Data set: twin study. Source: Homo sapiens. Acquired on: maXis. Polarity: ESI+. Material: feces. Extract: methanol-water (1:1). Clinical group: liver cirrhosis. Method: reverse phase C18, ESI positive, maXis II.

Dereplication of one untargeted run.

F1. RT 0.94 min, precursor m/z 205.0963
118.0634/195 C8H8N+ (piece *c1c[nH]c2ccccc12)
132.0777/80
142.0610/40
143.0716/99
144.0799/138 C10H10N+ (loss of CH3NO2)
146.0587/303 C9H8NO+ (loss of C2H5NO)
159.0911/45 C10H11N2+ tryptophan immonium
170.0602/91 C11H8NO+ (loss of H2O + NH3)
188.0700/999 C11H10NO2+ (loss of NH3)
189.0743/113
Annotation: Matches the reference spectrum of Tryptophan. Formula C11H12N2O2, ion [M+H]+, structure NC(Cc1c[nH]c2ccccc12)C(=O)O.

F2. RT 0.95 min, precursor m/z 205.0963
118.0621/84
144.0804/45 C10H10N+ (loss of CH3NO2)
146.0583/128 C9H8NO+ (loss of C2H5NO)
159.0899/63 C10H11N2+ (loss of CH2O2)
188.0692/999 C11H10NO2+ (loss of NH3)
189.0728/129
205.0957/82 precursor
Annotation: [M+H]+ of Tryptophan (C11H12N2O2); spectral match. NC(Cc1c[nH]c2ccccc12)C(=O)O The isomer O=C(O)CNCc1c[nH]c2ccccc12 fits about as well.

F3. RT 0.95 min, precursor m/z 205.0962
144.0800/48 C10H10N+ (loss of CH3NO2)
146.0584/143 C9H8NO+ (loss of C2H5NO)
159.0913/59 C10H11N2+ (loss of CH2O2)
170.0574/37 C11H8NO+ (loss of H2O + NH3)
188.0694/999 C11H10NO2+ (loss of NH3)
189.0721/127
205.0965/104 precursor
Annotation: Putatively Tryptophan (C11H12N2O2, [M+H]+): NC(Cc1c[nH]c2ccccc12)C(=O)O The isomer O=C(O)CNCc1c[nH]c2ccccc12 fits about as well.

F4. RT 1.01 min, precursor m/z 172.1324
93.0693/21 C7H9+ (loss of C2H9NO2)
95.0841/50 C7H11+ (loss of C2H7NO2)
109.0984/30
119.0846/48 C9H11+ (loss of 2 H2O + NH3)
137.0950/158 C9H13O+ (loss of H2O + NH3)
154.1217/506 C9H16NO+ (loss of H2O)
155.1082/29
155.1233/41
172.1326/999 precursor
Annotation: Level 2: gabapentin | C9H17NO2 | [M+H]+ | OC(=O)CC1(CN)CCCCC1 Regioisomers cannot be ruled out by MS2.

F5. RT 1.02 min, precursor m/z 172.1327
95.0844/50 C7H11+ (loss of C2H7NO2)
109.1001/25 C8H13+ (loss of CH5NO2)
119.0844/40 C9H11+ (loss of 2 H2O + NH3)
137.0949/167 C9H13O+ (loss of H2O + NH3)
154.1219/507 C9H16NO+ (loss of H2O)
155.1059/36 C9H15O2+ (loss of NH3)
155.1245/40
172.1326/999 precursor
Annotation: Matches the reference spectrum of gabapentin. Formula C9H17NO2, ion [M+H]+, structure C1CCCCC1(CN)CC(=O)O.

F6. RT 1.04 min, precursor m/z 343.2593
137.0952/138 C9H13O+
154.1213/280 C9H16NO+
172.1322/999 C9H18NO2+
173.1376/132
Annotation: The ion is C18H35N2O4+. Likely class: Carboxylic acids and derivatives.

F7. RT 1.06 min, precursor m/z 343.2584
95.0876/49
137.0948/160 C9H13O+
154.1220/375 C9H16NO+
155.1243/30
172.1322/999 C9H18NO2+
173.1355/125
Annotation: The ion is C18H35N2O4+.

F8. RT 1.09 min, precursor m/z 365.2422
142.0497/58 C6H8NO3+
194.1147/999
195.1197/171
203.0665/110
238.1036/81 C10H17NNaO4+
249.0359/90
298.0748/90
303.1583/84
341.1550/64
349.1415/77
Annotation: The ion is C18H34N2NaO4+. This ion alone may not settle the call.

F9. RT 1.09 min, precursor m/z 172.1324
91.0529/35 C7H7+ (loss of C2H11NO2)
93.0685/37 C7H9+ (loss of C2H9NO2)
95.0840/119 C7H11+ (loss of C2H7NO2)
109.0995/57 C8H13+ (loss of CH5NO2)
119.0841/75 C9H11+ (loss of 2 H2O + NH3)
137.0949/278 C9H13O+ (loss of H2O + NH3)
154.1217/646 C9H16NO+ (loss of H2O)
155.1068/32 C9H15O2+ (loss of NH3)
155.1244/55
172.1322/999 precursor
Annotation: Neutral formula C9H17NO2 ([M+H]+); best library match gabapentin, SMILES NCC1(CC(=O)O)CCCCC1.

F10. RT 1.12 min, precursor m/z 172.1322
93.0686/27 C7H9+ (loss of C2H9NO2)
95.0839/89 C7H11+ (loss of C2H7NO2)
109.0993/36 C8H13+ (loss of CH5NO2)
119.0837/58 C9H11+ (loss of 2 H2O + NH3)
137.0946/237 C9H13O+ (loss of H2O + NH3)
154.1215/605 C9H16NO+ (loss of H2O)
155.1092/36
155.1218/38
172.1323/999 precursor
Annotation: gabapentin, C9H17NO2, [M+H]+, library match (level 2). SMILES NCC1(CC(=O)O)CCCCC1

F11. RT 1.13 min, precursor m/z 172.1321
91.0527/21 C7H7+ (loss of C2H11NO2)
95.0842/52 C7H11+ (loss of C2H7NO2)
109.0994/19 C8H13+ (loss of CH5NO2)
119.0839/40 C9H11+ (loss of 2 H2O + NH3)
137.0944/169 C9H13O+ (loss of H2O + NH3)
154.1214/508 C9H16NO+ (loss of H2O)
155.1050/32 C9H15O2+ (loss of NH3)
155.1243/37
172.1320/999 precursor
Annotation: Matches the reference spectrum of gabapentin. Formula C9H17NO2, ion [M+H]+, structure NCC1(CC(=O)O)CCCCC1.

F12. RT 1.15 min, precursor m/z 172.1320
93.0685/12 C7H9+ (loss of C2H9NO2)
95.0839/40 C7H11+ (loss of C2H7NO2)
109.0998/15 C8H13+ (loss of CH5NO2)
119.0840/28 C9H11+ (loss of 2 H2O + NH3)
137.0947/108 C9H13O+ (loss of H2O + NH3)
154.1212/360 C9H16NO+ (loss of H2O)
155.1075/21
155.1237/28
172.1320/999 precursor
Annotation: Level 2: gabapentin | C9H17NO2 | [M+H]+ | NCC1(CC(=O)O)CCCCC1

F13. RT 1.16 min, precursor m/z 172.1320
93.0679/11 C7H9+ (loss of C2H9NO2)
95.0837/32 C7H11+ (loss of C2H7NO2)
109.1000/17 C8H13+ (loss of CH5NO2)
119.0839/15 C9H11+ (loss of 2 H2O + NH3)
137.0950/102 C9H13O+ (loss of H2O + NH3)
138.0977/10
154.1212/302 C9H16NO+ (loss of H2O)
155.1066/23 C9H15O2+ (loss of NH3)
155.1218/20
172.1319/999 precursor
Annotation: Level 2: gabapentin | C9H17NO2 | [M+H]+ | NCC1(CC(=O)O)CCCCC1

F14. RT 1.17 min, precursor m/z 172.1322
95.0844/71 C7H11+ (loss of C2H7NO2)
109.1002/50 C8H13+ (loss of CH5NO2)
119.0837/56 C9H11+ (loss of 2 H2O + NH3)
137.0952/216 C9H13O+ (loss of H2O + NH3)
138.0994/23
154.1225/618 C9H16NO+ (loss of H2O)
155.1082/32
155.1208/38
172.1324/999 precursor
Annotation: [M+H]+, C9H17NO2, NCC1(CC(=O)O)CCCCC1, gabapentin [level 2] Regioisomers cannot be ruled out by MS2.

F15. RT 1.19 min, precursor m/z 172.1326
91.0515/14
93.0685/13 C7H9+ (loss of C2H9NO2)
95.0838/25 C7H11+ (loss of C2H7NO2)
109.0994/13 C8H13+ (loss of CH5NO2)
119.0817/15
137.0955/104 C9H13O+ (loss of H2O + NH3)
154.1224/390 C9H16NO+ (loss of H2O)
155.1233/56
156.1036/15
172.1327/999 precursor
Annotation: Neutral formula C9H17NO2 ([M+H]+); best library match gabapentin, SMILES NCC1(CC(=O)O)CCCCC1.

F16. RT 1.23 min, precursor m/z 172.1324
77.0368/42 C6H5+ (loss of C3H13NO2)
95.0724/46
119.0576/43
126.1313/49
130.0075/109
137.0953/95 C9H13O+ (loss of H2O + NH3)
154.1199/477 C9H16NO+ (loss of H2O)
155.1046/73 C9H15O2+ (loss of NH3)
155.1271/69
172.1320/999 precursor
Annotation: C9H18NO2+; most likely C9H17NO2 as [M+H]+. No structure assigned.
Candidates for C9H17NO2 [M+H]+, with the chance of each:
  gabapentin, NCC1(CC(=O)O)CCCCC1, p=0.34
  something else, p=0.66

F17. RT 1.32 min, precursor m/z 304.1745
97.0289/37 C5H5O2+
154.1193/27
166.1200/37 C10H16NO+
233.1606/33
250.1416/108 C14H20NO3+ (loss of 3 H2O)
251.1454/29
268.1594/87
286.1623/417 C14H24NO5+ (loss of H2O)
287.1669/121
304.1747/999 precursor
Annotation: C14H26NO6+; most likely C14H25NO6 as [M+H]+. No structure assigned.
Candidates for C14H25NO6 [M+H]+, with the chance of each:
  O=C(O)CC1(CNCC2(O)OCC(O)C2O)CCCCC1 (in silico), p=0.14
  CC(C)CC1CC(=O)N(CC2(O)OCC(O)C(O)C2O)C1, p=0.03
  something else, p=0.83

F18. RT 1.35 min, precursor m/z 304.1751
97.0271/23 C5H5O2+
137.0927/21
154.1191/33
166.1213/84 C10H16NO+
172.1383/22
250.1377/62
268.1566/27
286.1648/541 C14H24NO5+ (loss of H2O)
287.1657/71
304.1740/999 precursor
Annotation: C14H26NO6+; most likely C14H25NO6 as [M+H]+. No structure assigned.
Candidates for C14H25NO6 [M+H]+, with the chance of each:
  O=C(O)CC1(CNCC2(O)OCC(O)C2O)CCCCC1 (in silico), p=0.14
  CC(C)CC1CC(=O)N(CC2(O)OCC(O)C(O)C2O)C1, p=0.03
  something else, p=0.83

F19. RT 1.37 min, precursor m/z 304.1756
137.0571/24 C8H9O2+
138.1272/27 C9H16N+
154.1185/34
166.1219/112 C10H16NO+
180.1418/25
250.1400/116
268.1513/91 C14H22NO4+ (loss of 2 H2O)
286.1617/447 C14H24NO5+ (loss of H2O)
287.1689/95
304.1748/999 precursor
Annotation: C14H26NO6+; most likely C14H25NO6 as [M+H]+. No structure assigned.
Candidates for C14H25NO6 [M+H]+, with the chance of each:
  O=C(O)CC1(CNCC2(O)OCC(O)C2O)CCCCC1 (in silico), p=0.14
  CC(C)CC1CC(=O)N(CC2(O)OCC(O)C(O)C2O)C1, p=0.03
  something else, p=0.83

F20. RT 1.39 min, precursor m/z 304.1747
95.0816/117
97.0286/221 C5H5O2+
138.1283/201 C9H16N+
154.1206/458 C9H16NO+
166.1210/382 C10H16NO+
196.1283/155
250.1433/201 C14H20NO3+ (loss of 3 H2O)
286.1654/757 C14H24NO5+ (loss of H2O)
287.1659/278
304.1743/999 precursor
Annotation: C14H26NO6+; most likely C14H25NO6 as [M+H]+. No structure assigned.
Candidates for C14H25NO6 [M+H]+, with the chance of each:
  O=C(O)CC1(CNCC2(O)OCC(O)C2O)CCCCC1 (in silico), p=0.14
  CC(C)CC1CC(=O)N(CC2(O)OCC(O)C(O)C2O)C1, p=0.03
  something else, p=0.83

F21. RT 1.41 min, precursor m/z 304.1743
138.1248/28
154.1201/80 C9H16NO+
164.1022/22
166.1223/92 C10H16NO+
250.1412/173 C14H20NO3+ (loss of 3 H2O)
251.1421/36
268.1552/144 C14H22NO4+ (loss of 2 H2O)
286.1635/621 C14H24NO5+ (loss of H2O)
287.1639/98
304.1745/999 precursor
Annotation: C14H26NO6+; most likely C14H25NO6 as [M+H]+. No structure assigned.
Candidates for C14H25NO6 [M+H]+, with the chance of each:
  O=C(O)CC1(CNCC2(O)OCC(O)C2O)CCCCC1 (in silico), p=0.14
  CC(C)CC1CC(=O)N(CC2(O)OCC(O)C(O)C2O)C1, p=0.03
  something else, p=0.83

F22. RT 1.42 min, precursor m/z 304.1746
97.0291/82 C5H5O2+
154.1189/68
166.1221/97 C10H16NO+
232.1317/73 C14H18NO2+ (loss of H8O4)
250.1412/91 C14H20NO3+ (loss of 3 H2O)
251.1443/61
268.1499/112 C14H22NO4+ (loss of 2 H2O)
286.1631/754 C14H24NO5+ (loss of H2O)
287.1636/129
304.1746/999 precursor
Annotation: C14H26NO6+; most likely C14H25NO6 as [M+H]+. No structure assigned.
Candidates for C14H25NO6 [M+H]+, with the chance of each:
  O=C(O)CC1(CNCC2(O)OCC(O)C2O)CCCCC1 (in silico), p=0.14
  CC(C)CC1CC(=O)N(CC2(O)OCC(O)C(O)C2O)C1, p=0.03
  something else, p=0.83

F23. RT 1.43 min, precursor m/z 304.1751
95.0820/50
97.0282/52 C5H5O2+
154.1222/165 C9H16NO+
166.1200/139 C10H16NO+
196.1272/48
250.1441/223 C14H20NO3+ (loss of 3 H2O)
268.1528/103 C14H22NO4+ (loss of 2 H2O)
286.1645/773 C14H24NO5+ (loss of H2O)
287.1653/180
304.1730/999 precursor
Annotation: C14H26NO6+; most likely C14H25NO6 as [M+H]+. No structure assigned.
Candidates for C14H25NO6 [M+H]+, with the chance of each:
  O=C(O)CC1(CNCC2(O)OCC(O)C2O)CCCCC1 (in silico), p=0.14
  CC(C)CC1CC(=O)N(CC2(O)OCC(O)C(O)C2O)C1, p=0.03
  something else, p=0.83

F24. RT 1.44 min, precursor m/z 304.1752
154.1225/82 C9H16NO+
166.1205/46 C10H16NO+
196.1348/28
250.1459/96
268.1528/53 C14H22NO4+ (loss of 2 H2O)
286.1659/644 C14H24NO5+ (loss of H2O)
287.1709/82
304.1756/999 precursor
Annotation: C14H26NO6+; most likely C14H25NO6 as [M+H]+. No structure assigned.
Candidates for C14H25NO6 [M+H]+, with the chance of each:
  O=C(O)CC1(CNCC2(O)OCC(O)C2O)CCCCC1 (in silico), p=0.14
  CC(C)CC1CC(=O)N(CC2(O)OCC(O)C(O)C2O)C1, p=0.03
  something else, p=0.83

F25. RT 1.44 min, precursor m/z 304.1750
97.0282/25 C5H5O2+
154.1232/30 C9H16NO+
166.1210/50 C10H16NO+
196.1321/35 C11H18NO2+
208.1400/21
250.1452/103
268.1543/54 C14H22NO4+ (loss of 2 H2O)
286.1644/485 C14H24NO5+ (loss of H2O)
287.1660/49
304.1751/999 precursor
Annotation: C14H26NO6+; most likely C14H25NO6 as [M+H]+. No structure assigned.
Candidates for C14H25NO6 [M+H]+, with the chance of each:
  O=C(O)CC1(CNCC2(O)OCC(O)C2O)CCCCC1 (in silico), p=0.14
  CC(C)CC1CC(=O)N(CC2(O)OCC(O)C(O)C2O)C1, p=0.03
  something else, p=0.83

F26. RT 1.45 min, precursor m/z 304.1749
154.1207/20
166.1212/56 C10H16NO+
167.1182/17
172.1314/18
196.1300/43 C11H18NO2+
250.1432/87 C14H20NO3+ (loss of 3 H2O)
268.1536/80 C14H22NO4+ (loss of 2 H2O)
286.1652/555 C14H24NO5+ (loss of H2O)
287.1662/46
304.1752/999 precursor
Annotation: C14H26NO6+; most likely C14H25NO6 as [M+H]+. No structure assigned.
Candidates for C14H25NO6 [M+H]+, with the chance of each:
  O=C(O)CC1(CNCC2(O)OCC(O)C2O)CCCCC1 (in silico), p=0.14
  CC(C)CC1CC(=O)N(CC2(O)OCC(O)C(O)C2O)C1, p=0.03
  something else, p=0.83

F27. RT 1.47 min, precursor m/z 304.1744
109.0992/90 C8H13+
154.1216/59 C9H16NO+
166.1204/229 C10H16NO+
232.1339/51 C14H18NO2+ (loss of H8O4)
250.1440/185 C14H20NO3+ (loss of 3 H2O)
268.1515/91 C14H22NO4+ (loss of 2 H2O)
269.1651/55
286.1635/657 C14H24NO5+ (loss of H2O)
287.1689/157
304.1750/999 precursor
Annotation: C14H26NO6+; most likely C14H25NO6 as [M+H]+. No structure assigned.
Candidates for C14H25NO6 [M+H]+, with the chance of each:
  O=C(O)CC1(CNCC2(O)OCC(O)C2O)CCCCC1 (in silico), p=0.14
  CC(C)CC1CC(=O)N(CC2(O)OCC(O)C(O)C2O)C1, p=0.03
  something else, p=0.83

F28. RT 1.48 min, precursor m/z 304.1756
95.0852/55 C7H11+
119.0860/55 C9H11+
154.1219/134 C9H16NO+
166.1239/107
250.1425/170 C14H20NO3+ (loss of 3 H2O)
268.1556/73
286.1658/520 C14H24NO5+ (loss of H2O)
287.1663/94
288.1757/92
304.1760/999 precursor
Annotation: C14H26NO6+; most likely C14H25NO6 as [M+H]+. No structure assigned.
Candidates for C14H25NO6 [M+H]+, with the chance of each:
  O=C(O)CC1(CNCC2(O)OCC(O)C2O)CCCCC1 (in silico), p=0.14
  CC(C)CC1CC(=O)N(CC2(O)OCC(O)C(O)C2O)C1, p=0.03
  something else, p=0.83

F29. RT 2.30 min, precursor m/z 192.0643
91.0478/47
118.0548/109
128.0466/53
133.0736/53
135.0450/60
139.9804/65
143.0928/40
146.0592/999 C9H8NO+ (loss of CH2O2)
174.0571/58
192.0648/645 precursor
Annotation: C10H10NO3+; most likely C10H9NO3 as [M+H]+. No structure assigned. Likely class: Indoles and derivatives.
Candidates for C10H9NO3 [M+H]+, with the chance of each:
  (2-oxo-2,3-dihydro-1H-indol-3-yl)acetic acid, O=C(O)CC1C(O)=Nc2ccccc21, p=0.09
  2-(3-hydroxy-2H-isoindol-1-yl)acetic acid, O=C(O)Cc1[nH]c(O)c2ccccc12, p=0.03
  something else, p=0.88

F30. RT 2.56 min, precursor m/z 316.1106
108.0802/134 C7H10N+
134.0466/144
136.0740/413 C8H10NO+
137.0820/146
149.0691/485 C8H9N2O+
154.0851/197
168.0461/999 C8H10NOS+
169.0520/206
283.1372/280
316.1142/693
Annotation: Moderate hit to Omeprazole 4-desmethylthioether, COc1ccc2[nH]c(SCc3[nH]cc(C)c(=O)c3C)nc2c1; C16H17N3O2S as [M+H]+. The formula is firmer than the structure.
